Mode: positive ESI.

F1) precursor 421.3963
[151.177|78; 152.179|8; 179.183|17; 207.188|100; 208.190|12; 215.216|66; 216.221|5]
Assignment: No annotation. Eluted at 2.9 min.

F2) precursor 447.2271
[86.096|48 C5H12N+; 104.052|42 C4H10NS+; 110.071|24 C5H8N3+; 116.070|22 C5H10NO2+; 129.100|12; 147.073|14; 181.096|13 C9H13N2O2+; 183.149|35 C10H19N2O+; 201.106|24 C9H17N2OS+; 211.145|22 C11H19N2O2+; 219.135|18 C9H19N2O4+; 229.103|31; 288.152|10 C16H22N3S+; 316.188|57 C14H26N3O5+; 317.192|15; 342.183|41; 343.188|12; 361.684|10; 379.688|36; 393.684|20; 419.722|16; 447.227|100 C19H35N4O6S+ (precursor)]
Assignment: Ion C19H35N4O6S+, likely [M+H]+ of C19H34N4O6S; structure open. Eluted at 1.8 min.
Candidates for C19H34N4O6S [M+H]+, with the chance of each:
- 8% CSCCC(N)C(=O)N1CCCC1C(=O)NC(CC(C)C)C(=O)NC(CO)C(=O)O (in silico)
- 7% CCC(C)C(NC(=O)C1CCCN1C(=O)C(N)CCSC)C(=O)NC(CO)C(=O)O (in silico)
- 85% something else

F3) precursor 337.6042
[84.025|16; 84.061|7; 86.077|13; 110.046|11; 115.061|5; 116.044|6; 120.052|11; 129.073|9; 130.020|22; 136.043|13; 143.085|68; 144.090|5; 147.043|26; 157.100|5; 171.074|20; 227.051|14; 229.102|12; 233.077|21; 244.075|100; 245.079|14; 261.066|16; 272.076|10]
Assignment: Unknown. Eluted at 2.3 min.

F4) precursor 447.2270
[84.080|8 C5H10N+; 86.095|53 C5H12N+; 102.055|9 C4H8NO2+; 104.052|30 C4H10NS+; 110.070|34 C5H8N3+; 116.069|21; 136.075|8 C8H10NO+; 147.076|12 C5H11N2O3+; 181.096|13 C9H13N2O2+; 183.149|35 C10H19N2O+; 201.106|22 C9H17N2OS+; 211.145|28 C11H19N2O2+; 219.135|14 C9H19N2O4+; 229.100|39; 316.186|75; 317.187|16; 342.186|50 C16H28N3O3S+; 343.186|10; 379.687|46; 393.684|20; 419.723|8; 447.227|100 C19H35N4O6S+ (precursor)]
Assignment: Ion C19H35N4O6S+, likely [M+H]+ of C19H34N4O6S; structure open. Eluted at 1.8 min.
Candidates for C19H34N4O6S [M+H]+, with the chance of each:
- 8% CSCCC(N)C(=O)N1CCCC1C(=O)NC(CC(C)C)C(=O)NC(CO)C(=O)O (in silico)
- 7% CCC(C)C(NC(=O)C1CCCN1C(=O)C(N)CCSC)C(=O)NC(CO)C(=O)O (in silico)
- 85% something else

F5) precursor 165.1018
[84.963|2; 91.041|1; 102.967|1; 121.054|2; 121.075|4 C7H9N2+ (loss of C2H4O); 122.083|27; 123.055|2 C6H7N2O+ (loss of C3H6); 123.090|13 C7H11N2+ (loss of C2H2O); 124.079|1; 124.094|1; 135.096|1; 136.098|1; 147.092|4 C9H11N2+ (loss of H2O); 165.102|100 C9H13N2O+ (precursor)]
Assignment: Ion C9H13N2O+, likely [M+H]+ of C9H12N2O; structure open. Eluted at 1.8 min.

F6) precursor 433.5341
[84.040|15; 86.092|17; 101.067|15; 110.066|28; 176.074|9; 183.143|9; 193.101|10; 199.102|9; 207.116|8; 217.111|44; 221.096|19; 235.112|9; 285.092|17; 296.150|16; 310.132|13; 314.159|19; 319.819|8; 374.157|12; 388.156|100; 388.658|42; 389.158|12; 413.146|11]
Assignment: Unassigned. Eluted at 2.1 min.

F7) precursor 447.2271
[86.095|35 C5H12N+; 102.055|6 C4H8NO2+; 104.051|27 C7H6N+; 110.070|22 C5H8N3+; 116.069|17; 147.076|6 C5H11N2O3+; 183.150|26 C10H19N2O+; 201.106|18 C9H17N2OS+; 211.143|19 C11H19N2O2+; 219.134|9 C9H19N2O4+; 229.100|27; 288.150|6; 316.187|55; 317.193|11 C16H29O6+; 342.185|42 C16H28N3O3S+; 343.184|7 C16H27N2O6+; 347.689|8; 379.686|27; 380.190|12; 393.683|12; 419.720|8; 447.227|100 C19H35N4O6S+ (precursor)]
Assignment: Ion C19H35N4O6S+, likely [M+H]+ of C19H34N4O6S; structure open. Eluted at 1.8 min.
Candidates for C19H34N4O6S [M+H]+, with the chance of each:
- 8% CSCCC(N)C(=O)N1CCCC1C(=O)NC(CC(C)C)C(=O)NC(CO)C(=O)O (in silico)
- 7% CCC(C)C(NC(=O)C1CCCN1C(=O)C(N)CCSC)C(=O)NC(CO)C(=O)O (in silico)
- 85% something else

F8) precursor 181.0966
[84.042|5; 86.046|2; 91.050|2 C2H7N2O2+ (loss of C7H6); 125.069|36 C6H9N2O+ (loss of C3H4O); 126.073|3; 138.066|3; 151.092|2; 153.068|3; 153.080|3; 153.102|10 C8H13N2O+ (loss of CO); 153.132|2; 163.088|2 C9H11N2O+ (loss of H2O); 164.071|2 C9H10NO2+ (loss of NH3); 164.108|2; 181.096|100 C9H13N2O2+ (precursor)]
Assignment: Composition C9H13N2O2+; not identified further. Eluted at 1.8 min.

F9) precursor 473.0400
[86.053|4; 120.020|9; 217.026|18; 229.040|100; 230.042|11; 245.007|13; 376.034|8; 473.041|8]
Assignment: No annotation. Eluted at 2.6 min.

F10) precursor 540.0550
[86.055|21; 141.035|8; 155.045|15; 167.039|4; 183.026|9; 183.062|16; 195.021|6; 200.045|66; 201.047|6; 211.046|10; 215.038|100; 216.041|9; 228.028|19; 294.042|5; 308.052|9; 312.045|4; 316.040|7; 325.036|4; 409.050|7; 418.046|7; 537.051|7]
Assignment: Unassigned. Eluted at 2.6 min.

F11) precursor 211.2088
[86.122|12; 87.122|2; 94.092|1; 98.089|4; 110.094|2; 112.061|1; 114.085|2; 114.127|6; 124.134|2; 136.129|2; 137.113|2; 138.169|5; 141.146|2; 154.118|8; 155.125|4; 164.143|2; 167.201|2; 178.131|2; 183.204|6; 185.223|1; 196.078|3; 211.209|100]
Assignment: No annotation. Eluted at 3.0 min.

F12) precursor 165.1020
[80.053|2; 82.067|1; 83.060|1 C4H7N2+ (loss of C5H6O); 84.960|2; 108.070|1; 118.032|2; 120.083|1; 121.076|4 C7H9N2+ (loss of C2H4O); 122.084|22; 123.090|17 C7H11N2+ (loss of C2H2O); 124.091|3; 135.088|1; 139.086|2 C7H11N2O+ (loss of C2H2); 139.124|1; 146.054|1; 147.092|2 C9H11N2+ (loss of H2O); 149.061|1; 149.104|2; 154.074|1; 162.012|2; 165.101|100 C9H13N2O+ (precursor)]
Assignment: Ion C9H13N2O+, likely [M+H]+ of C9H12N2O; structure open. Eluted at 1.8 min.

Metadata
Source: Escherichia coli
Mass spectrometer: maXis 4G
Sample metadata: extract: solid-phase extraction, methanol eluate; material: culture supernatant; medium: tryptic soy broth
Title: AMG Bloom Attack
Keywords: bacteria, cultures, bloom
